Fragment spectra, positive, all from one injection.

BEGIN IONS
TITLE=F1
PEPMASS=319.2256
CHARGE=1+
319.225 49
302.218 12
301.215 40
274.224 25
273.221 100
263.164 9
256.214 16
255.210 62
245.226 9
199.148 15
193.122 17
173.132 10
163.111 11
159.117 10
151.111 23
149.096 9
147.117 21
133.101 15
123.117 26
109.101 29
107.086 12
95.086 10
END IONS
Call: Ion formula C20H31O3+; adduct and structure open. Likely class: Prenol lipids. RT = 4.5 min.
Peak formulas, by exact mass: 95.086: C7H11+; 107.086: C8H11+; 109.101: C8H13+; 123.117: C9H15+; 147.117: C11H15+; 149.096: C10H13O+; 151.111: C10H15O+; 159.117: C12H15+; 163.111: C11H15O+; 173.132: C13H17+; 193.122: C12H17O2+; 199.148: C15H19+; 245.226: C18H29+; 255.210: C19H27+; 263.164: C16H23O3+; 273.221: C19H29O+; 301.215: C20H29O2+; 319.225: C20H31O3+ precursor

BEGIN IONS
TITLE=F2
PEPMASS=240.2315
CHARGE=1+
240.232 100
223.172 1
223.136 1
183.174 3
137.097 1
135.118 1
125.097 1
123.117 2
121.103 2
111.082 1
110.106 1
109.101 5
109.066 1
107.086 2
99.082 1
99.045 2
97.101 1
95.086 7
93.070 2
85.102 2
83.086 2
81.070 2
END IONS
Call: Ion formula C15H30NO+; adduct and structure open. RT = 4.5 min.
Peak formulas, by exact mass: 81.070: C6H9+; 83.086: C6H11+; 85.102: C6H13+; 93.070: C7H9+; 95.086: C7H11+; 97.101: C7H13+; 107.086: C8H11+; 109.101: C8H13+; 123.117: C9H15+; 183.174: C12H23O+; 240.232: C15H30NO+ precursor

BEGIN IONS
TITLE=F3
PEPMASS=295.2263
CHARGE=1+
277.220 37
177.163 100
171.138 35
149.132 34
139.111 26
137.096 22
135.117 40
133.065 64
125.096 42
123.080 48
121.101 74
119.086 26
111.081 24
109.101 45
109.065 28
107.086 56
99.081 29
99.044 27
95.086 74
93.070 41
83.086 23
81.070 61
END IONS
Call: Ion C18H31O3+, likely [M+H]+ of C18H30O3; structure open. RT = 4.5 min.
Peak formulas, by exact mass: 81.070: C6H9+; 83.086: C6H11+; 93.070: C7H9+; 95.086: C7H11+; 99.044: C5H7O2+; 99.081: C6H11O+; 107.086: C8H11+; 109.065: C7H9O+; 109.101: C8H13+; 111.081: C7H11O+; 119.086: C9H11+; 121.101: C9H13+; 123.080: C8H11O+; 125.096: C8H13O+; 133.065: C9H9O+; 135.117: C10H15+; 137.096: C9H13O+; 139.111: C9H15O+; 149.132: C11H17+; 171.138: C10H19O2+; 177.163: C13H21+

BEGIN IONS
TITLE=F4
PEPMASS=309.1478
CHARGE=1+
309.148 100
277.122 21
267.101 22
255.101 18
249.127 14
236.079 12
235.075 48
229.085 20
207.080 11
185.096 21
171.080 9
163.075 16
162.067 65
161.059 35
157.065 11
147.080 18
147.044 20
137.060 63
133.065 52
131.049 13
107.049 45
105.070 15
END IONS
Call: Ion formula C20H21O3+; adduct and structure open. RT = 4.5 min.
Peak formulas, by exact mass: 105.070: C8H9+; 107.049: C7H7O+; 131.049: C9H7O+; 133.065: C9H9O+; 137.060: C8H9O2+; 147.044: C9H7O2+; 147.080: C10H11O+; 157.065: C11H9O+; 161.059: C10H9O2+; 162.067: C10H10O2+•; 163.075: C10H11O2+; 171.080: C12H11O+; 185.096: C13H13O+; 207.080: C15H11O+; 229.085: C14H13O3+; 235.075: C16H11O2+; 249.127: C18H17O+; 255.101: C16H15O3+; 267.101: C17H15O3+; 277.122: C19H17O2+; 309.148: C20H21O3+ precursor

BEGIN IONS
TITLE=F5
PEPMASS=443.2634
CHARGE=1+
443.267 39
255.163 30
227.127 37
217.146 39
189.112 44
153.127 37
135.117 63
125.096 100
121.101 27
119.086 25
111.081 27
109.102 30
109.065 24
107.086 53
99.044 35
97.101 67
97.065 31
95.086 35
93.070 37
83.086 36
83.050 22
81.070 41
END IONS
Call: Ion formula C23H39O8+; adduct and structure open. RT = 4.5 min.
Peak formulas, by exact mass: 81.070: C6H9+; 83.050: C5H7O+; 83.086: C6H11+; 93.070: C7H9+; 95.086: C7H11+; 97.065: C6H9O+; 97.101: C7H13+; 99.044: C5H7O2+; 107.086: C8H11+; 109.065: C7H9O+; 109.102: C8H13+; 111.081: C7H11O+; 119.086: C9H11+; 121.101: C9H13+; 125.096: C8H13O+; 135.117: C10H15+; 153.127: C10H17O+; 189.112: C9H17O4+; 227.127: C12H19O4+; 443.267: C23H39O8+ precursor

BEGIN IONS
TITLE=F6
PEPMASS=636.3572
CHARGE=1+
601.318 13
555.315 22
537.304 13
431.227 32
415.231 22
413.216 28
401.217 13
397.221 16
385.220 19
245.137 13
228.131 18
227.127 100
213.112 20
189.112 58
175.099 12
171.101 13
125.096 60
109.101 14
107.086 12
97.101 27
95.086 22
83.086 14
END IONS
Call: Ion C30H54NO13+, likely [M+NH4]+ of C30H50O13; structure open. RT = 4.6 min.
Peak formulas, by exact mass: 83.086: C6H11+; 95.086: C7H11+; 97.101: C7H13+; 107.086: C8H11+; 109.101: C8H13+; 125.096: C8H13O+; 171.101: C9H15O3+; 175.099: C11H13NO+•; 189.112: C9H17O4+; 213.112: C11H17O4+; 227.127: C12H19O4+; 245.137: C12H21O5+; 385.220: C20H33O7+; 397.221: C21H33O7+; 401.217: C20H33O8+; 413.216: C21H33O8+; 415.231: C21H35O8+; 431.227: C21H35O9+; 537.304: C29H45O9+; 555.315: C29H47O10+

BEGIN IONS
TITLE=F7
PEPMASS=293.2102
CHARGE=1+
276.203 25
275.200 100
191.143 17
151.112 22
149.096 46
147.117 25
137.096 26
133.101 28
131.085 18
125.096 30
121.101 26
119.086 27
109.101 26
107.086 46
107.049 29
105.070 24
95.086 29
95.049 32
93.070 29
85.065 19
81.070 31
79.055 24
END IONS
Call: Ion formula C18H29O3+; adduct and structure open. RT = 4.6 min.
Peak formulas, by exact mass: 79.055: C6H7+; 81.070: C6H9+; 85.065: C5H9O+; 93.070: C7H9+; 95.049: C6H7O+; 95.086: C7H11+; 105.070: C8H9+; 107.049: C7H7O+; 107.086: C8H11+; 109.101: C8H13+; 119.086: C9H11+; 121.101: C9H13+; 125.096: C8H13O+; 131.085: C10H11+; 137.096: C9H13O+; 147.117: C11H15+; 149.096: C10H13O+; 151.112: C10H15O+; 191.143: C13H19O+; 275.200: C18H27O2+

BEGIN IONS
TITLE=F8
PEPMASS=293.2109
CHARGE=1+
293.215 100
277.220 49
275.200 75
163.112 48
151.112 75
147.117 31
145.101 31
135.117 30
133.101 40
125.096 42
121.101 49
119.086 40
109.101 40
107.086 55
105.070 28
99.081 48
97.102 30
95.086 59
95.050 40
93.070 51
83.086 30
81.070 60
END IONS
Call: No confident match or formula. RT = 4.7 min

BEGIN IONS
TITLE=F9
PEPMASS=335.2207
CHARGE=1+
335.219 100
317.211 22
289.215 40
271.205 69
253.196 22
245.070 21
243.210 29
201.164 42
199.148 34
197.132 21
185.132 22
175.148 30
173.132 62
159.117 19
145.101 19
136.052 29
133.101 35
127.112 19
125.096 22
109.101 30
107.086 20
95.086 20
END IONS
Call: No annotation. RT = 4.7 min

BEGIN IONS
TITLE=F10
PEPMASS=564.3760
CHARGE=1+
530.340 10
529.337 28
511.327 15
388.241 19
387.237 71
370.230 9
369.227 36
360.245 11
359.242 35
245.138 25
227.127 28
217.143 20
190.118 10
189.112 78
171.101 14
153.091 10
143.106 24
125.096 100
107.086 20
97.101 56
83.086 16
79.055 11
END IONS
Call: Ion C28H54NO10+, likely [M+NH4]+ of C28H50O10; structure open. RT = 4.7 min.
Peak formulas, by exact mass: 83.086: C6H11+; 97.101: C7H13+; 107.086: C8H11+; 125.096: C8H13O+; 143.106: C8H15O2+; 153.091: C9H13O2+; 171.101: C9H15O3+; 189.112: C9H17O4+; 217.143: C11H21O4+; 227.127: C12H19O4+; 245.138: C12H21O5+; 359.242: C19H35O6+; 387.237: C20H35O7+; 511.327: C28H47O8+; 529.337: C28H49O9+

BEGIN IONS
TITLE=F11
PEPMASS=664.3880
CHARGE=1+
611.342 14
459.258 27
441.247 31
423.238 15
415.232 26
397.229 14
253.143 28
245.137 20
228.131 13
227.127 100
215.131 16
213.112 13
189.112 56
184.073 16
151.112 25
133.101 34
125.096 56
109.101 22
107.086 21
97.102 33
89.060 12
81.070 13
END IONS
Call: Ion C32H58NO13+, likely [M+NH4]+ of C32H54O13; structure open. RT = 4.8 min.
Peak formulas, by exact mass: 81.070: C6H9+; 89.060: C4H9O2+; 97.102: C7H13+; 107.086: C8H11+; 109.101: C8H13+; 125.096: C8H13O+; 151.112: C10H15O+; 184.073: C9H12O4+•; 189.112: C9H17O4+; 213.112: C11H17O4+; 215.131: C14H17NO+•; 227.127: C12H19O4+; 245.137: C12H21O5+; 253.143: C14H21O4+; 415.232: C21H35O8+; 441.247: C23H37O8+; 459.258: C23H39O9+; 611.342: C32H51O11+

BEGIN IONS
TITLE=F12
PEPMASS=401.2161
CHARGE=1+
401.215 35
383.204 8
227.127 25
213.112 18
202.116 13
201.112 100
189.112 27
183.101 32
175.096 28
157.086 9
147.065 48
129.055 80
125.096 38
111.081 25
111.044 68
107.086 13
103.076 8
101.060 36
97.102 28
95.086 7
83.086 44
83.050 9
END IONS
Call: Ion formula C20H33O8+; adduct and structure open. RT = 4.8 min.
Peak formulas, by exact mass: 83.050: C5H7O+; 83.086: C6H11+; 95.086: C7H11+; 97.102: C7H13+; 101.060: C5H9O2+; 103.076: C5H11O2+; 107.086: C8H11+; 111.044: C6H7O2+; 111.081: C7H11O+; 125.096: C8H13O+; 129.055: C6H9O3+; 147.065: C6H11O4+; 157.086: C8H13O3+; 175.096: C8H15O4+; 183.101: C10H15O3+; 189.112: C9H17O4+; 201.112: C10H17O4+; 213.112: C11H17O4+; 227.127: C12H19O4+; 401.215: C20H33O8+ precursor

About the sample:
Listed for the study as a whole: Homo sapiens, environmental samples
Instrument: Orbitrap (Q-Exactive)
Preparation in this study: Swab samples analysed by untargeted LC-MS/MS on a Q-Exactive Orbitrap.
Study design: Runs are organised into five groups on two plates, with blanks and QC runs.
Material: swab
